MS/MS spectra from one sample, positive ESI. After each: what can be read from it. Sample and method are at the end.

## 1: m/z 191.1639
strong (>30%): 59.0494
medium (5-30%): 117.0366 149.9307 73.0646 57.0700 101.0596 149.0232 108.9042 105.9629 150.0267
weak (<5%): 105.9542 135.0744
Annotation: C10H23O3+; most likely C10H22O3 as [M+H]+. No structure assigned. (p = 0.97). RT = 11.9 min.
Candidates for C10H22O3 [M+H]+, with the chance of each: 1-(1-butoxypropan-2-yloxy)propan-2-ol, CCCCOCC(C)OCC(C)O, p=0.17; 3-(3-butoxypropoxy)propan-1-ol, CCCCOCCCOCCCO (in silico), p=0.03; not listed, p=0.80
Fragment ions: 101.0596 C5H9O2+ (C5H14O lost); 73.0646 C4H9O+; 59.0494 C3H7O+; 57.0700 C4H9+

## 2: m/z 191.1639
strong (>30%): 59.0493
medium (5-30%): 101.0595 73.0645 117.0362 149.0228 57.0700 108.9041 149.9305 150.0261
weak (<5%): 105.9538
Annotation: C10H23O3+; most likely C10H22O3 as [M+H]+. No structure assigned. Likely class: Organooxygen compounds. (p = 0.97). RT = 12.1 min.
Candidates for C10H22O3 [M+H]+, with the chance of each: 1-(1-butoxypropan-2-yloxy)propan-2-ol, CCCCOCC(C)OCC(C)O, p=0.17; 3-(3-butoxypropoxy)propan-1-ol, CCCCOCCCOCCCO (in silico), p=0.03; not listed, p=0.80
Fragment ions: 101.0595 C5H9O2+ (C5H14O lost); 73.0645 C4H9O+; 59.0493 C3H7O+; 57.0700 C4H9+

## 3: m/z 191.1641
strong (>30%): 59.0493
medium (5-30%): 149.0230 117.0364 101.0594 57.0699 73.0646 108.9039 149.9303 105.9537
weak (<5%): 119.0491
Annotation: C10H23O3+; most likely C10H22O3 as [M+H]+. No structure assigned. Likely class: Organooxygen compounds. (p = 0.96). RT = 12.3 min.
Candidates for C10H22O3 [M+H]+, with the chance of each: 1-(1-butoxypropan-2-yloxy)propan-2-ol, CCCCOCC(C)OCC(C)O, p=0.17; 3-(3-butoxypropoxy)propan-1-ol, CCCCOCCCOCCCO (in silico), p=0.03; not listed, p=0.80
Fragment ions: 101.0594 C5H9O2+ (C5H14O lost); 73.0646 C4H9O+; 59.0493 C3H7O+; 57.0699 C4H9+

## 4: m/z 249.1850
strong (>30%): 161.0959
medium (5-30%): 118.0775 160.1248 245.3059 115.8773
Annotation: The ion is C16H25O2+. (p = 0.95). RT = 12.3 min.
Candidates for C16H24O2 [M+H]+, with the chance of each: 2,5-bis(2-methylbutan-2-yl)cyclohexa-2,5-diene-1,4-dione, CCC(C)(C)C1=CC(=O)C(C(C)(C)CC)=CC1=O, p=0.14; not listed, p=0.86
Fragment ions: 161.0959 C11H13O+ (C5H12O lost); 118.0775 C9H10+•

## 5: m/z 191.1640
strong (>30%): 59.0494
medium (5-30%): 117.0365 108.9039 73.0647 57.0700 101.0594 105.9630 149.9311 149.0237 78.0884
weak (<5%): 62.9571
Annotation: C10H23O3+; most likely C10H22O3 as [M+H]+. No structure assigned. (p = 0.96). RT = 12.4 min.
Candidates for C10H22O3 [M+H]+, with the chance of each: 1-(1-butoxypropan-2-yloxy)propan-2-ol, CCCCOCC(C)OCC(C)O, p=0.17; 3-(3-butoxypropoxy)propan-1-ol, CCCCOCCCOCCCO (in silico), p=0.03; not listed, p=0.80
Fragment ions: 101.0594 C5H9O2+ (C5H14O lost); 73.0647 C4H9O+; 59.0494 C3H7O+; 57.0700 C4H9+

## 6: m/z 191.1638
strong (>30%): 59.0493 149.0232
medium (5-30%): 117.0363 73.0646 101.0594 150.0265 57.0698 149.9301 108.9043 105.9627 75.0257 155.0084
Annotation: C10H23O3+; most likely C10H22O3 as [M+H]+. No structure assigned. Likely class: Organooxygen compounds. (p = 0.97). RT = 12.6 min.
Candidates for C10H22O3 [M+H]+, with the chance of each: 1-(1-butoxypropan-2-yloxy)propan-2-ol, CCCCOCC(C)OCC(C)O, p=0.17; 3-(3-butoxypropoxy)propan-1-ol, CCCCOCCCOCCCO (in silico), p=0.03; not listed, p=0.80
Fragment ions: 101.0594 C5H9O2+ (C5H14O lost); 73.0646 C4H9O+; 59.0493 C3H7O+; 57.0698 C4H9+

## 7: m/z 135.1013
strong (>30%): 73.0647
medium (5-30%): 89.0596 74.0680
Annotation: The ion is C6H15O3+. (p = 1.00). RT = 12.7 min.
Fragment ions: 89.0596 C4H9O2+ (C2H6O lost); 73.0647 C4H9O+ (C2H6O2 lost)

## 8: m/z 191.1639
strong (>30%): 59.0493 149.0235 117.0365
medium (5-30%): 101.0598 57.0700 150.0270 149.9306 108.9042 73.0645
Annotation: C10H23O3+; most likely C10H22O3 as [M+H]+. No structure assigned. (p = 0.97). RT = 12.8 min.
Candidates for C10H22O3 [M+H]+, with the chance of each: 1-(1-butoxypropan-2-yloxy)propan-2-ol, CCCCOCC(C)OCC(C)O, p=0.17; 3-(3-butoxypropoxy)propan-1-ol, CCCCOCCCOCCCO (in silico), p=0.03; not listed, p=0.80
Fragment ions: 101.0598 C5H9O2+ (C5H14O lost); 73.0645 C4H9O+; 59.0493 C3H7O+; 57.0700 C4H9+

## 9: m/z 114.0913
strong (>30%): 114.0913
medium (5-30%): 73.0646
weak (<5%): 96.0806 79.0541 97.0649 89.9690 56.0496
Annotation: The ion is C6H12NO+. (p = 1.00). RT = 12.8 min.
Fragment ions: 114.0913 precursor; 97.0649 C6H9O+ (NH3 lost); 96.0806 C6H10N+ (H2O lost); 79.0541 C6H7+ (H2O + NH3 lost); 73.0646 C4H9O+ (C2H3N lost); 56.0496 C3H6N+ (C3H6O lost)

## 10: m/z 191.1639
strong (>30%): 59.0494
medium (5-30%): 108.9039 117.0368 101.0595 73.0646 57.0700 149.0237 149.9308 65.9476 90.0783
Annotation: C10H23O3+; most likely C10H22O3 as [M+H]+. No structure assigned. (p = 0.97). RT = 13.0 min.
Candidates for C10H22O3 [M+H]+, with the chance of each: 1-(1-butoxypropan-2-yloxy)propan-2-ol, CCCCOCC(C)OCC(C)O, p=0.17; 3-(3-butoxypropoxy)propan-1-ol, CCCCOCCCOCCCO (in silico), p=0.03; not listed, p=0.80
Fragment ions: 101.0595 C5H9O2+ (C5H14O lost); 73.0646 C4H9O+; 59.0494 C3H7O+; 57.0700 C4H9+

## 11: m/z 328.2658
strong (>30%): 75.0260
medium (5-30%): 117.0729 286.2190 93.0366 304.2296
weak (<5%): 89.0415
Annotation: Ion C19H38NOS+; neutral C19H37NOS, RDBE 2; structure open. RT = 13.0 min.
Fragment ions: 286.2190 C16H32NOS+ (C3H6 lost); 117.0729 C6H13S+; 93.0366 C3H9OS+; 89.0415 C4H9S+; 75.0260 C3H7S+

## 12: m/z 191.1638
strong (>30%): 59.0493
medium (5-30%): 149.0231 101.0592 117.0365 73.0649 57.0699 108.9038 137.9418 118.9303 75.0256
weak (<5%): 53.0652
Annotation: C10H23O3+; most likely C10H22O3 as [M+H]+. No structure assigned. (p = 0.96). RT = 13.3 min.
Candidates for C10H22O3 [M+H]+, with the chance of each: 1-(1-butoxypropan-2-yloxy)propan-2-ol, CCCCOCC(C)OCC(C)O, p=0.17; 3-(3-butoxypropoxy)propan-1-ol, CCCCOCCCOCCCO (in silico), p=0.03; not listed, p=0.80
Fragment ions: 101.0592 C5H9O2+ (C5H14O lost); 73.0649 C4H9O+; 59.0493 C3H7O+; 57.0699 C4H9+

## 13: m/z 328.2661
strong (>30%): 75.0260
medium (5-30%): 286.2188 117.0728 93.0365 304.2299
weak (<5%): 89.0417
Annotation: Ion C19H38NOS+; neutral C19H37NOS, RDBE 2; structure open. RT = 13.5 min.
Fragment ions: 286.2188 C16H32NOS+ (C3H6 lost); 117.0728 C6H13S+; 93.0365 C3H9OS+; 89.0417 C4H9S+; 75.0260 C3H7S+

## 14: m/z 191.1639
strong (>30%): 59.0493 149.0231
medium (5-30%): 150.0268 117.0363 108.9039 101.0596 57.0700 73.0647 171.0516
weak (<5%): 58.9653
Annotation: C10H23O3+; most likely C10H22O3 as [M+H]+. No structure assigned. (p = 0.97). RT = 13.7 min.
Candidates for C10H22O3 [M+H]+, with the chance of each: 1-(1-butoxypropan-2-yloxy)propan-2-ol, CCCCOCC(C)OCC(C)O, p=0.17; 3-(3-butoxypropoxy)propan-1-ol, CCCCOCCCOCCCO (in silico), p=0.03; not listed, p=0.80
Fragment ions: 101.0596 C5H9O2+ (C5H14O lost); 73.0647 C4H9O+; 59.0493 C3H7O+; 57.0700 C4H9+

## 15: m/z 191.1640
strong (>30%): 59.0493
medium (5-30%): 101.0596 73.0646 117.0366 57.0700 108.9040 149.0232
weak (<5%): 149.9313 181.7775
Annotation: C10H23O3+; most likely C10H22O3 as [M+H]+. No structure assigned. Likely class: Organooxygen compounds. (p = 0.96). RT = 13.9 min.
Candidates for C10H22O3 [M+H]+, with the chance of each: 1-(1-butoxypropan-2-yloxy)propan-2-ol, CCCCOCC(C)OCC(C)O, p=0.17; 3-(3-butoxypropoxy)propan-1-ol, CCCCOCCCOCCCO (in silico), p=0.03; not listed, p=0.80
Fragment ions: 101.0596 C5H9O2+ (C5H14O lost); 73.0646 C4H9O+; 59.0493 C3H7O+; 57.0700 C4H9+

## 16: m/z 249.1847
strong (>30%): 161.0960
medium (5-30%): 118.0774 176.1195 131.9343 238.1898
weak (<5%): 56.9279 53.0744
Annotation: The ion is C16H25O2+. Possibly formed in the source. (p = 0.98). RT = 13.9 min.
Fragment ions: 161.0960 C11H13O+ (C5H12O lost); 118.0774 C9H10+•

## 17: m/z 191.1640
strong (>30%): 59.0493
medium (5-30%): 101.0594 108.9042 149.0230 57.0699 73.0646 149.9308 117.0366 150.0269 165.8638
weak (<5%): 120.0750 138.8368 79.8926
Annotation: C10H23O3+; most likely C10H22O3 as [M+H]+. No structure assigned. (p = 0.96). RT = 14.1 min.
Candidates for C10H22O3 [M+H]+, with the chance of each: 1-(1-butoxypropan-2-yloxy)propan-2-ol, CCCCOCC(C)OCC(C)O, p=0.17; 3-(3-butoxypropoxy)propan-1-ol, CCCCOCCCOCCCO (in silico), p=0.03; not listed, p=0.80
Fragment ions: 101.0594 C5H9O2+ (C5H14O lost); 73.0646 C4H9O+; 59.0493 C3H7O+; 57.0699 C4H9+

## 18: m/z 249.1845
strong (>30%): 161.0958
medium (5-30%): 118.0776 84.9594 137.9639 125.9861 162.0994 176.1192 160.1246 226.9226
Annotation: The ion is C16H25O2+. Possibly formed in the source. (p = 0.98). RT = 14.3 min.
Fragment ions: 161.0958 C11H13O+ (C5H12O lost); 118.0776 C9H10+•

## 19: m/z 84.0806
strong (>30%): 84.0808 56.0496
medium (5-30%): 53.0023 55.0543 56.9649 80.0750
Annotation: The ion is C5H10N+. (p = 0.92). RT = 14.4 min.
Candidates for C5H9N [M+H]+, with the chance of each: Pentanenitrile, CCCCC#N, p=0.16; 2-ethenylazetidine, C=CC1CCN1, p=0.04; 2-Methylbutyronitrile, CCC(C)C#N, p=0.04; 1-methyl-1-azaspiro[2.2]pentane, CN1CC12CC2, p=0.04; Tetrahydropyridine, C1=CNCCC1, p=0.04; not listed, p=0.68
Fragment ions: 84.0808 precursor; 56.0496 C3H6N+ (C2H4 lost); 55.0543 C4H7+ (CH3N lost)

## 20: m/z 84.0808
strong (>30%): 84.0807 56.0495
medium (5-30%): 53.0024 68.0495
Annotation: The ion is C5H10N+. (p = 1.00). RT = 14.6 min.
Candidates for C5H11NO [M+H-H2O]+, with the chance of each: N-Butylformamide, CCCCNC=O, p=0.28; Isovaleramide, CC(C)CC(N)=O, p=0.10; N-Isobutylformamide, CC(C)CNC=O, p=0.06; N-propylacetamide, CCCNC(C)=O, p=0.05; Pentanamide, CCCCC(N)=O, p=0.05; not listed, p=0.46
Fragment ions: 84.0807 precursor; 68.0495 C4H6N+ (CH4 lost); 56.0495 C3H6N+ (C2H4 lost)

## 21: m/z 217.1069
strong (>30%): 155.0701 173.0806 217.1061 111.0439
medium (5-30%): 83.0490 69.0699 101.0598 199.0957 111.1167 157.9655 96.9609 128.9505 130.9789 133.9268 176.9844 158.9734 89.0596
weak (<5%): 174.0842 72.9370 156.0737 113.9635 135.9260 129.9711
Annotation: The ion is C10H17O5+. (p = 0.99). RT = 14.6 min.
Fragment ions: 217.1061 precursor; 199.0957 C10H15O4+ (H2O lost); 173.0806 C8H13O4+ (C2H4O lost); 155.0701 C8H11O3+ (C2H6O2 lost); 111.1167 C8H15+; 111.0439 C6H7O2+; 101.0598 C5H9O2+; 89.0596 C4H9O2+; 83.0490 C5H7O+; 69.0699 C5H9+

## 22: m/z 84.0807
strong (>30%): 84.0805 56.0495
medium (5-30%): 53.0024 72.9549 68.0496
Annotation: The ion is C5H10N+. (p = 1.00). RT = 14.7 min.
Candidates for C5H11NO [M+H-H2O]+, with the chance of each: N-Butylformamide, CCCCNC=O, p=0.28; Isovaleramide, CC(C)CC(N)=O, p=0.10; N-Isobutylformamide, CC(C)CNC=O, p=0.06; N-propylacetamide, CCCNC(C)=O, p=0.05; Pentanamide, CCCCC(N)=O, p=0.05; not listed, p=0.46
Fragment ions: 84.0805 precursor; 68.0496 C4H6N+ (CH4 lost); 56.0495 C3H6N+ (C2H4 lost)

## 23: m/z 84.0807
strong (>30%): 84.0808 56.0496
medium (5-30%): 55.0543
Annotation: The ion is C5H10N+. (p = 1.00). RT = 14.9 min.
Fragment ions: 84.0808 precursor; 56.0496 C3H6N+ (C2H4 lost); 55.0543 C4H7+ (CH3N lost)

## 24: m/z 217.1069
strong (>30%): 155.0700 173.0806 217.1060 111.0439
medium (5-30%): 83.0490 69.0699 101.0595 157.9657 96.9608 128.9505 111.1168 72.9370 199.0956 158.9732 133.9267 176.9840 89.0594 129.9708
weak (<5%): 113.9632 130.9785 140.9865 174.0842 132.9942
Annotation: The ion is C10H17O5+. (p = 0.99). RT = 14.9 min.
Fragment ions: 217.1060 precursor; 199.0956 C10H15O4+ (H2O lost); 173.0806 C8H13O4+ (C2H4O lost); 155.0700 C8H11O3+ (C2H6O2 lost); 111.1168 C8H15+; 111.0439 C6H7O2+; 101.0595 C5H9O2+; 89.0594 C4H9O2+; 83.0490 C5H7O+; 69.0699 C5H9+

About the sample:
The study covers: Bacteria, Fungi
Mass spectrometer: Q Exactive Plus
Run details: extract: 50% methanol soak; material: wood shavings extract; method: reverse phase LC-MS/MS, Q Exactive Plus
Title: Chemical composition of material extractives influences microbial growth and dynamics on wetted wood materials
Tags: metabolomics, built environment, wood
